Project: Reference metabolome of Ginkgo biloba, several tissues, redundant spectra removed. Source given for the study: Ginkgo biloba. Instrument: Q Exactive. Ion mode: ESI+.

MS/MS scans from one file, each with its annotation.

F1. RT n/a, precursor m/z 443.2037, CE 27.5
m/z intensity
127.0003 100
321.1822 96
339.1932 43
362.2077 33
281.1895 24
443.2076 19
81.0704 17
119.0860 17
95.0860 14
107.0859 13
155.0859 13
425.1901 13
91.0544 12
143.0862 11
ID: C23H32NaO7+; most likely C23H32O7 as [M+Na]+. No structure assigned.
Peaks:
- m/z 81.0704 C6H9+
- m/z 91.0544 C7H7+
- m/z 95.0860 C7H11+
- m/z 107.0859 C8H11+
- m/z 119.0860 C9H11+
- m/z 127.0003 C3H4NaO4+
- m/z 143.0862 C11H11+
- m/z 155.0859 C12H11+
- m/z 281.1895 C20H25O+
- m/z 321.1822 C20H26NaO2+
- m/z 339.1932 C20H28NaO3+
- m/z 443.2076 precursor

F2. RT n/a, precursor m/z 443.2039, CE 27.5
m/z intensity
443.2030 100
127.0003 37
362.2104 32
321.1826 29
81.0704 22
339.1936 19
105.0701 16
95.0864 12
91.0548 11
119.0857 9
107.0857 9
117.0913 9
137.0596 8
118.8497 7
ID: C23H32NaO7+; most likely C23H32O7 as [M+Na]+. No structure assigned. Class: Prenol lipids.
Peaks:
- m/z 81.0704 C6H9+
- m/z 91.0548 C7H7+
- m/z 95.0864 C7H11+
- m/z 105.0701 C8H9+
- m/z 107.0857 C8H11+
- m/z 117.0913 C6H13O2+
- m/z 119.0857 C9H11+
- m/z 127.0003 C3H4NaO4+
- m/z 137.0596 C8H9O2+
- m/z 321.1826 C20H26NaO2+
- m/z 339.1936 C20H28NaO3+
- m/z 362.2104 C21H30O5+•
- m/z 443.2030 precursor

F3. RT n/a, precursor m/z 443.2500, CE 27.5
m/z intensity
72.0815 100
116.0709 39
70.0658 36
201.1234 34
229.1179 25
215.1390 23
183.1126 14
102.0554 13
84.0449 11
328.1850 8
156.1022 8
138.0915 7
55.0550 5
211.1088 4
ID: C20H35N4O7+; most likely C20H34N4O7 as [M+H]+. No structure assigned.
Peaks:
- m/z 55.0550 C4H7+
- m/z 70.0658 C4H8N+
- m/z 72.0815 C4H10N+
- m/z 84.0449 C4H6NO+
- m/z 102.0554 C4H8NO2+
- m/z 116.0709 C5H10NO2+
- m/z 138.0915 C8H12NO+
- m/z 156.1022 C8H14NO2+
- m/z 183.1126 C9H15N2O2+
- m/z 201.1234 C9H17N2O3+
- m/z 211.1088 C10H15N2O3+
- m/z 215.1390 C10H19N2O3+
- m/z 229.1179 C10H17N2O4+

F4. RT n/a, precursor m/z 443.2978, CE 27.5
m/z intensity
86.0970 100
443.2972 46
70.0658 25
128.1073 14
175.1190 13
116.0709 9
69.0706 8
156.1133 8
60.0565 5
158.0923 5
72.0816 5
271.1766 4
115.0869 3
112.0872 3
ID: C20H39N6O5+; most likely C20H38N6O5 as [M+H]+. No structure assigned.
Candidates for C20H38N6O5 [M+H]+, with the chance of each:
- Leupeptin acid, CC(=O)NC(CC(C)C)C(=O)NC(CC(C)C)C(=O)NC(CCCN=C(N)N)C(=O)O 0.30
- not listed 0.70
Peaks:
- m/z 69.0706 C5H9+
- m/z 70.0658 C4H8N+
- m/z 72.0816 C4H10N+
- m/z 86.0970 C5H12N+
- m/z 116.0709 C5H10NO2+
- m/z 128.1073 C7H14NO+
- m/z 156.1133 C7H14N3O+
- m/z 158.0923 C6H12N3O2+
- m/z 175.1190 C6H15N4O2+
- m/z 271.1766 C12H23N4O3+
- m/z 443.2972 precursor

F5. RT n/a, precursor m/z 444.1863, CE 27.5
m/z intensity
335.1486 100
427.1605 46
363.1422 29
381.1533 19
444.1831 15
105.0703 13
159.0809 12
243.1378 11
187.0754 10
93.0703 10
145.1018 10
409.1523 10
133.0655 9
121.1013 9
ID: C20H30NO10+; most likely C20H26O10 as [M+NH4]+. No structure assigned.
Candidates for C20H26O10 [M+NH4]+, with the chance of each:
- CC1C(O)OC2CC34C5OC(=O)C3(OC3OC(=O)C(O)C34C(C(C)(C)C)C5O)C21O 0.13
- CC1C(=O)OC2C(O)C34C5CC(C(C)(C)C)C36C(OC(O)C6O)OC4(C(=O)O5)C12O (in silico) 0.04
- not listed 0.83
Peaks:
- m/z 93.0703 C7H9+
- m/z 105.0703 C8H9+
- m/z 121.1013 C9H13+
- m/z 133.0655 C9H9O+
- m/z 145.1018 C11H13+
- m/z 159.0809 C11H11O+
- m/z 187.0754 C12H11O2+
- m/z 243.1378 C16H19O2+
- m/z 335.1486 C18H23O6+
- m/z 427.1605 C20H27O10+ loss of NH3
- m/z 444.1831 precursor

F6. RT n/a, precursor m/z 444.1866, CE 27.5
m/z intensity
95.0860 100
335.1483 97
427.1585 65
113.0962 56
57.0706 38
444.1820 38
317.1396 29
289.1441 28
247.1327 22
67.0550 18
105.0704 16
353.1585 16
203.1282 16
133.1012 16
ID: C20H30NO10+; most likely C20H26O10 as [M+NH4]+. No structure assigned.
Peaks:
- m/z 57.0706 C4H9+
- m/z 67.0550 C5H7+
- m/z 95.0860 C7H11+
- m/z 105.0704 C8H9+
- m/z 113.0962 C7H13O+
- m/z 133.1012 C10H13+
- m/z 203.1282 C10H19O4+
- m/z 247.1327 C15H19O3+
- m/z 289.1441 C17H21O4+
- m/z 317.1396 C18H21O5+
- m/z 335.1483 C18H23O6+
- m/z 444.1820 precursor

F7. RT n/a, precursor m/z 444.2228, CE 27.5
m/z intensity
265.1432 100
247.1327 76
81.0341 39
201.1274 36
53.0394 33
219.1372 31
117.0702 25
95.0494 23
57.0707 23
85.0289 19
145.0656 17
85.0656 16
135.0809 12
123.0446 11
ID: C21H34NO9+; most likely C21H30O9 as [M+NH4]+. No structure assigned.
Peaks:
- m/z 53.0394 C4H5+
- m/z 57.0707 C4H9+
- m/z 81.0341 C5H5O+
- m/z 85.0289 C4H5O2+
- m/z 85.0656 C5H9O+
- m/z 95.0494 C6H7O+
- m/z 117.0702 C9H9+
- m/z 123.0446 C7H7O2+
- m/z 135.0809 C9H11O+
- m/z 145.0656 C10H9O+
- m/z 201.1274 C14H17O+
- m/z 219.1372 C14H19O2+
- m/z 247.1327 C15H19O3+
- m/z 265.1432 C15H21O4+

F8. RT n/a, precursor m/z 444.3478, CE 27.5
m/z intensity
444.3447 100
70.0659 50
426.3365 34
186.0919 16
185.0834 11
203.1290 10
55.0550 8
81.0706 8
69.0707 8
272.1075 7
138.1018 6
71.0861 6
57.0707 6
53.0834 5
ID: No annotation.

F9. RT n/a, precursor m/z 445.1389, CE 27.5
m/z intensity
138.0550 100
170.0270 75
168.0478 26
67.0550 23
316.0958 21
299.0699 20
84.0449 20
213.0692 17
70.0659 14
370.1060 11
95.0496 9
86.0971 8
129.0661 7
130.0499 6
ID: C17H25N4O8S+; most likely C17H24N4O8S as [M+H]+. No structure assigned. Class: Carboxylic acids and derivatives.
Candidates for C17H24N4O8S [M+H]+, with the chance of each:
- NC(CCC(=O)NC(CSCCCN1C(=O)C=CC1=O)C(=O)NCC(=O)O)C(=O)O (in silico) 0.13
- CC1=C(CCSCC(NC(=O)CCC(N)C(=O)O)C(=O)NCC(=O)O)C(=O)NC1=O (in silico) 0.06
- not listed 0.81
Peaks:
- m/z 67.0550 C5H7+
- m/z 70.0659 C4H8N+
- m/z 84.0449 C4H6NO+
- m/z 86.0971 C5H12N+
- m/z 95.0496 C6H7O+
- m/z 129.0661 C5H9N2O2+
- m/z 130.0499 C5H8NO3+
- m/z 138.0550 C7H8NO2+
- m/z 168.0478 C8H10NOS+
- m/z 170.0270 C7H8NO2S+
- m/z 299.0699 C12H15N2O5S+
- m/z 316.0958 C12H18N3O5S+
- m/z 370.1060 C15H20N3O6S+ loss of C2H5NO2

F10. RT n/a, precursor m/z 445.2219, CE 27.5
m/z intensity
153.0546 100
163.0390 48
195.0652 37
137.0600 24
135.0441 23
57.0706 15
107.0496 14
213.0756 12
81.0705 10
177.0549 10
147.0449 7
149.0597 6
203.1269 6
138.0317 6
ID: Ion formula C25H33O7+; adduct and structure open.
Peaks:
- m/z 57.0706 C4H9+
- m/z 81.0705 C6H9+
- m/z 107.0496 C7H7O+
- m/z 135.0441 C8H7O2+
- m/z 137.0600 C8H9O2+
- m/z 147.0449 C9H7O2+
- m/z 149.0597 C9H9O2+
- m/z 153.0546 C8H9O3+
- m/z 163.0390 C9H7O3+
- m/z 177.0549 C10H9O3+
- m/z 195.0652 C10H11O4+
- m/z 213.0756 C10H13O5+

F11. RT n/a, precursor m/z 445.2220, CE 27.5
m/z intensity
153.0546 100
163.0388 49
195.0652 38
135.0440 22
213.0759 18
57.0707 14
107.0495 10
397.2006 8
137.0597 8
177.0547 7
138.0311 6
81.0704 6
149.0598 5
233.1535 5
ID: Ion formula C25H33O7+; adduct and structure open.
Peaks:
- m/z 57.0707 C4H9+
- m/z 81.0704 C6H9+
- m/z 107.0495 C7H7O+
- m/z 135.0440 C8H7O2+
- m/z 137.0597 C8H9O2+
- m/z 149.0598 C9H9O2+
- m/z 153.0546 C8H9O3+
- m/z 163.0388 C9H7O3+
- m/z 177.0547 C10H9O3+
- m/z 195.0652 C10H11O4+
- m/z 213.0759 C10H13O5+
- m/z 233.1535 C15H21O2+
- m/z 397.2006 C24H29O5+ loss of CH4O2

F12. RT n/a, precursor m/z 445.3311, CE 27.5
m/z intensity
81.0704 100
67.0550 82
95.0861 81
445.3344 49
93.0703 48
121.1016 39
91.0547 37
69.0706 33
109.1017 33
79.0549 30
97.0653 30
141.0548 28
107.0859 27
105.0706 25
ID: Ion formula C28H45O4+; adduct and structure open.
Peaks:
- m/z 67.0550 C5H7+
- m/z 69.0706 C5H9+
- m/z 79.0549 C6H7+
- m/z 81.0704 C6H9+
- m/z 91.0547 C7H7+
- m/z 93.0703 C7H9+
- m/z 95.0861 C7H11+
- m/z 97.0653 C6H9O+
- m/z 105.0706 C8H9+
- m/z 107.0859 C8H11+
- m/z 109.1017 C8H13+
- m/z 121.1016 C9H13+
- m/z 141.0548 C7H9O3+
- m/z 445.3344 precursor

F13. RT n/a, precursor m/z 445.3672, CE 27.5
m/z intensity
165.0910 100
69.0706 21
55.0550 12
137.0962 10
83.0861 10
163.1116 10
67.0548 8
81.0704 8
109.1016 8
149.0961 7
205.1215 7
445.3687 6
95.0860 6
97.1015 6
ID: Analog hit: alpha-TOCHOPHERYL ACETATE | CC(=O)Oc1c(C)c(C)c2c(c1C)CCC(C)(CCCC(C)CCCC(C)CCCC(C)C)O2 | [M+H]+ | delta -28.0313 | -C2H4. Ion C29H49O3+, neutral C29H48O3. The formula is firmer than the structure.
Peaks:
- m/z 55.0550 C4H7+
- m/z 67.0548 C5H7+
- m/z 69.0706 C5H9+
- m/z 81.0704 C6H9+
- m/z 83.0861 C6H11+
- m/z 95.0860 C7H11+
- m/z 97.1015 C7H13+
- m/z 109.1016 C8H13+
- m/z 137.0962 C9H13O+
- m/z 149.0961 C10H13O+
- m/z 165.0910 C10H13O2+
- m/z 445.3687 precursor

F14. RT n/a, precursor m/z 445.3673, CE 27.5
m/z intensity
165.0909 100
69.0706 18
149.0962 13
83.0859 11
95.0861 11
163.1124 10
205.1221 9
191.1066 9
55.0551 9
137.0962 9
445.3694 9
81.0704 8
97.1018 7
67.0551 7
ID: Ion formula C29H49O3+; adduct and structure open. Class: Prenol lipids.
Peaks:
- m/z 55.0551 C4H7+
- m/z 67.0551 C5H7+
- m/z 69.0706 C5H9+
- m/z 81.0704 C6H9+
- m/z 83.0859 C6H11+
- m/z 95.0861 C7H11+
- m/z 97.1018 C7H13+
- m/z 137.0962 C9H13O+
- m/z 149.0962 C10H13O+
- m/z 163.1124 C11H15O+
- m/z 165.0909 C10H13O2+
- m/z 191.1066 C12H15O2+
- m/z 205.1221 C13H17O2+
- m/z 445.3694 precursor

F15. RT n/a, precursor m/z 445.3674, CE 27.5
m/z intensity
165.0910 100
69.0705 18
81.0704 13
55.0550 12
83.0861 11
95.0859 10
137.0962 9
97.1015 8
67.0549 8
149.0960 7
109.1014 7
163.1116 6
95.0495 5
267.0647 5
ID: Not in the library, but it fragments like alpha-TOCHOPHERYL ACETATE (CC(=O)Oc1c(C)c(C)c2c(c1C)CCC(C)(CCCC(C)CCCC(C)CCCC(C)C)O2) offset by -28.0313 = -C2H4. So [M+H]+ of C29H48O3. The formula is firmer than the structure.
Peaks:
- m/z 55.0550 C4H7+
- m/z 67.0549 C5H7+
- m/z 69.0705 C5H9+
- m/z 81.0704 C6H9+
- m/z 83.0861 C6H11+
- m/z 95.0495 C6H7O+
- m/z 95.0859 C7H11+
- m/z 97.1015 C7H13+
- m/z 109.1014 C8H13+
- m/z 137.0962 C9H13O+
- m/z 149.0960 C10H13O+
- m/z 165.0910 C10H13O2+

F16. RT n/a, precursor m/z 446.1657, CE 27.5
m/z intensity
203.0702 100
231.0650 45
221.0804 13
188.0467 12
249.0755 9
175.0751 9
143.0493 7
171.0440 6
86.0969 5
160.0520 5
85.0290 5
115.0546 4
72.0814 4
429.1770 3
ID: Ion formula C19H28NO11+; adduct and structure open.
Peaks:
- m/z 85.0290 C4H5O2+
- m/z 143.0493 C10H7O+
- m/z 171.0440 C11H7O2+
- m/z 175.0751 C11H11O2+
- m/z 188.0467 C11H8O3+•
- m/z 203.0702 C12H11O3+
- m/z 221.0804 C12H13O4+
- m/z 231.0650 C13H11O4+
- m/z 249.0755 C13H13O5+

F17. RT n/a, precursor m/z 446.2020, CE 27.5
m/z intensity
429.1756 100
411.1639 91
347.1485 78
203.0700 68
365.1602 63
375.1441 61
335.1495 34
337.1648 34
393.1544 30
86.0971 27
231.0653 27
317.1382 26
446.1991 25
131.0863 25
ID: Ion formula C20H32NO10+; adduct and structure open.
Peaks:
- m/z 131.0863 C10H11+
- m/z 203.0700 C12H11O3+
- m/z 231.0653 C13H11O4+
- m/z 317.1382 C18H21O5+
- m/z 335.1495 C18H23O6+
- m/z 337.1648 C18H25O6+
- m/z 347.1485 C19H23O6+ loss of CH9NO4
- m/z 365.1602 C19H25O7+ loss of CH7NO3
- m/z 375.1441 C20H23O7+ loss of H9NO3
- m/z 393.1544 C20H25O8+ loss of 2 H2O + NH3
- m/z 429.1756 C20H29O10+ loss of NH3
- m/z 446.1991 precursor

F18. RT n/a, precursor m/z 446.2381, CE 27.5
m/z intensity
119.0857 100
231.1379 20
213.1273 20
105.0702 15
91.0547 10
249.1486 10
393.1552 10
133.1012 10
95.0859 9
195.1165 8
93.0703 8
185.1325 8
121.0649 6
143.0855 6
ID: C21H36NO9+; most likely C21H32O9 as [M+NH4]+. No structure assigned.
Peaks:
- m/z 91.0547 C7H7+
- m/z 93.0703 C7H9+
- m/z 95.0859 C7H11+
- m/z 105.0702 C8H9+
- m/z 119.0857 C9H11+
- m/z 121.0649 C8H9O+
- m/z 133.1012 C10H13+
- m/z 143.0855 C11H11+
- m/z 185.1325 C14H17+
- m/z 195.1165 C15H15+
- m/z 213.1273 C15H17O+
- m/z 231.1379 C15H19O2+
- m/z 249.1486 C15H21O3+

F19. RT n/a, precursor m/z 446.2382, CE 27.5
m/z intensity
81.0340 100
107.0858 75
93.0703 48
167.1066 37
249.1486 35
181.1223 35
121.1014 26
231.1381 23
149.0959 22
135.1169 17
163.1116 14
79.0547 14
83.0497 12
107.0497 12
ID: Ion formula C21H36NO9+; adduct and structure open.
Candidates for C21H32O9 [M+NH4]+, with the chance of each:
- C=C(C(=O)O)C1CC(OC2OC(CO)C(O)C(O)C2O)C(=C)C2CCC(C)(O)C2C1 0.17
- Cichorioside M, CC1=CCC(OC2OC(CO)C(O)C(O)C2O)C(C)=CC(O)C2C(C1)OC(=O)C2C 0.04
- not listed 0.79
Peaks:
- m/z 79.0547 C6H7+
- m/z 81.0340 C5H5O+
- m/z 83.0497 C5H7O+
- m/z 93.0703 C7H9+
- m/z 107.0497 C7H7O+
- m/z 107.0858 C8H11+
- m/z 121.1014 C9H13+
- m/z 135.1169 C10H15+
- m/z 149.0959 C10H13O+
- m/z 163.1116 C11H15O+
- m/z 167.1066 C10H15O2+
- m/z 181.1223 C11H17O2+
- m/z 231.1381 C15H19O2+
- m/z 249.1486 C15H21O3+

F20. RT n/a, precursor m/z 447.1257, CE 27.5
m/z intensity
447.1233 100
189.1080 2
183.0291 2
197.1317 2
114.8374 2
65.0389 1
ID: Unknown.

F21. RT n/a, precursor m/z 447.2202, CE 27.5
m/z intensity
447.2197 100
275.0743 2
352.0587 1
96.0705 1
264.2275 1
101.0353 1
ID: Unassigned.

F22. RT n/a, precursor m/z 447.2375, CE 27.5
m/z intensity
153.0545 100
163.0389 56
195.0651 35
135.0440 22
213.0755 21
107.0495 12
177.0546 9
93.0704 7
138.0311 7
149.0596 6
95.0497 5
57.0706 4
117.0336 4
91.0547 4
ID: C25H35O7+; most likely C25H34O7 as [M+H]+. No structure assigned.
Candidates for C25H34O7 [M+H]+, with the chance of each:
- Stachybomycin D, CC(=O)OC1C(O)CC2(C)C(CCC(C)C23Cc2c(O)cc(CO)c(C=O)c2O3)C1(C)C 0.14
- not listed 0.86
Peaks:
- m/z 57.0706 C4H9+
- m/z 93.0704 C7H9+
- m/z 95.0497 C6H7O+
- m/z 107.0495 C7H7O+
- m/z 117.0336 C8H5O+
- m/z 135.0440 C8H7O2+
- m/z 149.0596 C9H9O2+
- m/z 153.0545 C8H9O3+
- m/z 163.0389 C9H7O3+
- m/z 177.0546 C10H9O3+
- m/z 195.0651 C10H11O4+
- m/z 213.0755 C10H13O5+

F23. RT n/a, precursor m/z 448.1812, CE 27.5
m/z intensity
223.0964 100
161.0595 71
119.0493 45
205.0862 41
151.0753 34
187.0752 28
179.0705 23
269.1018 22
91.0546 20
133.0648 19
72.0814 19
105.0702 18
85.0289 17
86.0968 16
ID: Ion formula C19H30NO11+; adduct and structure open.
Peaks:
- m/z 85.0289 C4H5O2+
- m/z 91.0546 C7H7+
- m/z 105.0702 C8H9+
- m/z 119.0493 C8H7O+
- m/z 133.0648 C9H9O+
- m/z 151.0753 C9H11O2+
- m/z 161.0595 C10H9O2+
- m/z 179.0705 C10H11O3+
- m/z 187.0752 C12H11O2+
- m/z 205.0862 C12H13O3+
- m/z 223.0964 C12H15O4+
- m/z 269.1018 C13H17O6+

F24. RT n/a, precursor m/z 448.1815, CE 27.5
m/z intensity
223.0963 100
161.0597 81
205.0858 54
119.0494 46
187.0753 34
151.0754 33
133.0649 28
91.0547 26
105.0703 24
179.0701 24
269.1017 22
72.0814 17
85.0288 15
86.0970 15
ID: Ion formula C19H30NO11+; adduct and structure open.
Peaks:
- m/z 85.0288 C4H5O2+
- m/z 91.0547 C7H7+
- m/z 105.0703 C8H9+
- m/z 119.0494 C8H7O+
- m/z 133.0649 C9H9O+
- m/z 151.0754 C9H11O2+
- m/z 161.0597 C10H9O2+
- m/z 179.0701 C10H11O3+
- m/z 187.0753 C12H11O2+
- m/z 205.0858 C12H13O3+
- m/z 223.0963 C12H15O4+
- m/z 269.1017 C13H17O6+

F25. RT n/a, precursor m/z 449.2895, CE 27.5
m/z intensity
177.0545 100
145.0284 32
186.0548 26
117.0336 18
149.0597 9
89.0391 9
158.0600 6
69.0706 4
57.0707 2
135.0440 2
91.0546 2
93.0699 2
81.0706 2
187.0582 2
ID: C26H41O6+; most likely C26H40O6 as [M+H]+. No structure assigned. Class: Cinnamic acids and derivatives.
Candidates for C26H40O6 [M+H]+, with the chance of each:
- 16-feruloyloxypalmitic acid, COc1cc(C=CC(=O)OCCCCCCCCCCCCCCCC(=O)O)ccc1O 0.48
- COC(=O)CCCCCCCCCCCCCCOC(=O)C=Cc1ccc(O)c(OC)c1 (in silico) 0.03
- not listed 0.49
Peaks:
- m/z 69.0706 C5H9+
- m/z 89.0391 C7H5+
- m/z 117.0336 C8H5O+
- m/z 145.0284 C9H5O2+
- m/z 149.0597 C9H9O2+
- m/z 177.0545 C10H9O3+

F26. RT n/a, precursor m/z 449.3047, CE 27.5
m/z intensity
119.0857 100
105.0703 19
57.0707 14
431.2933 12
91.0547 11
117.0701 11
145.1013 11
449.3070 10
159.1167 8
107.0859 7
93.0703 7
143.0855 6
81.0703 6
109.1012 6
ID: Ion formula C30H41O3+; adduct and structure open. Class: Prenol lipids.
Peaks:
- m/z 57.0707 C4H9+
- m/z 81.0703 C6H9+
- m/z 91.0547 C7H7+
- m/z 93.0703 C7H9+
- m/z 105.0703 C8H9+
- m/z 107.0859 C8H11+
- m/z 109.1012 C8H13+
- m/z 117.0701 C9H9+
- m/z 119.0857 C9H11+
- m/z 143.0855 C11H11+
- m/z 145.1013 C11H13+
- m/z 159.1167 C12H15+
- m/z 449.3070 precursor

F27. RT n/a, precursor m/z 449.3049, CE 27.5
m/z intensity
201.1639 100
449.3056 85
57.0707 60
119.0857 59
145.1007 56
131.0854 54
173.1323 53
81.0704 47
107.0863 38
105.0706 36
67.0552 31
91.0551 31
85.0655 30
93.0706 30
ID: Ion formula C30H41O3+; adduct and structure open. Class: Prenol lipids.
Peaks:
- m/z 57.0707 C4H9+
- m/z 67.0552 C5H7+
- m/z 81.0704 C6H9+
- m/z 85.0655 C5H9O+
- m/z 91.0551 C7H7+
- m/z 93.0706 C7H9+
- m/z 105.0706 C8H9+
- m/z 107.0863 C8H11+
- m/z 119.0857 C9H11+
- m/z 131.0854 C10H11+
- m/z 145.1007 C11H13+
- m/z 173.1323 C13H17+
- m/z 201.1639 C15H21+
- m/z 449.3056 precursor

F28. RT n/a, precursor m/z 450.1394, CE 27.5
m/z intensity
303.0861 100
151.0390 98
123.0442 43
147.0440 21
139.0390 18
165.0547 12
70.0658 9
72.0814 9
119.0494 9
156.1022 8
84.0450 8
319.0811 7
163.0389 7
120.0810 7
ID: Best ion formula, uncertain: C21H24NO10+.
Peaks:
- m/z 70.0658 C4H8N+
- m/z 72.0814 C4H10N+
- m/z 84.0450 C4H6NO+
- m/z 119.0494 C8H7O+
- m/z 120.0810 C8H10N+
- m/z 123.0442 C7H7O2+
- m/z 139.0390 C7H7O3+
- m/z 147.0440 C9H7O2+
- m/z 151.0390 C8H7O3+
- m/z 156.1022 C8H14NO2+
- m/z 163.0389 C9H7O3+
- m/z 165.0547 C9H9O3+
- m/z 303.0861 C16H15O6+
- m/z 319.0811 C16H15O7+

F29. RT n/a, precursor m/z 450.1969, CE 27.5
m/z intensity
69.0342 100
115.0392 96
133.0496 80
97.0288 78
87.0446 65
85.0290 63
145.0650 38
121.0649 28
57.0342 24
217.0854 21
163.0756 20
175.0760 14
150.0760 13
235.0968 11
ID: osmanthuside H, OCC1(O)COC(OCC2OC(OCCc3ccc(O)cc3)C(O)C(O)C2O)C1O or a close isomer (C19H28O11, [M+NH4]+). Class: Phenols.
Peaks:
- m/z 57.0342 C3H5O+
- m/z 69.0342 C4H5O+
- m/z 85.0290 C4H5O2+
- m/z 87.0446 C4H7O2+
- m/z 97.0288 C5H5O2+
- m/z 115.0392 C5H7O3+
- m/z 121.0649 C8H9O+
- m/z 133.0496 C5H9O4+
- m/z 145.0650 C10H9O+
- m/z 150.0760 C5H12NO4+
- m/z 163.0756 C10H11O2+
- m/z 175.0760 C11H11O2+
- m/z 217.0854 C13H13O3+
- m/z 235.0968 C13H15O4+

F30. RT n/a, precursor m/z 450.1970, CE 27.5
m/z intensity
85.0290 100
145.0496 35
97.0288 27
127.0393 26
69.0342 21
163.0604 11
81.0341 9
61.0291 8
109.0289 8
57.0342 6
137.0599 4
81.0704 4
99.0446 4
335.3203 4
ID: C19H32NO11+; most likely C19H28O11 as [M+NH4]+. No structure assigned.
Peaks:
- m/z 57.0342 C3H5O+
- m/z 61.0291 C2H5O2+
- m/z 69.0342 C4H5O+
- m/z 81.0341 C5H5O+
- m/z 81.0704 C6H9+
- m/z 85.0290 C4H5O2+
- m/z 97.0288 C5H5O2+
- m/z 109.0289 C6H5O2+
- m/z 127.0393 C6H7O3+
- m/z 137.0599 C8H9O2+
- m/z 145.0496 C6H9O4+
- m/z 163.0604 C6H11O5+
